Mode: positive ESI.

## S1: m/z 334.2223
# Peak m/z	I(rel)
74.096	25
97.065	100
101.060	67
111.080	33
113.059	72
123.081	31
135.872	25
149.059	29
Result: The ion is C16H32NO6+. Observed at 27.6 min. Collision energy 30.
Fragment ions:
97.065 C6H9O+
101.060 C5H9O2+
111.080 C7H11O+
113.059 C6H9O2+
123.081 C8H11O+
149.059 C9H9O2+

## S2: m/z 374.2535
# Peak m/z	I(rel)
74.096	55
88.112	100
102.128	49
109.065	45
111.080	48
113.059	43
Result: Ion formula probably C19H36NO6+. Observed at 27.6 min. Collision energy 30.
Fragment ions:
74.096 C4H12N+
88.112 C5H14N+
102.128 C6H16N+
109.065 C7H9O+
111.080 C7H11O+
113.059 C6H9O2+

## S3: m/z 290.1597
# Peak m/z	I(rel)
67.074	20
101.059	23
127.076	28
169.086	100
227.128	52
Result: The ion is C13H24NO6+. Observed at 27.7 min. Collision energy 30.
Fragment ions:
101.059 C5H9O2+
127.076 C7H11O2+
169.086 C9H13O3+
227.128 C12H19O4+ loss of CH5NO2

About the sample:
Mass spectrometer: Thermo Orbitrap ID-X Tribrid
Method: positive mode lipidomics, C18
Run type: pooled QC
Run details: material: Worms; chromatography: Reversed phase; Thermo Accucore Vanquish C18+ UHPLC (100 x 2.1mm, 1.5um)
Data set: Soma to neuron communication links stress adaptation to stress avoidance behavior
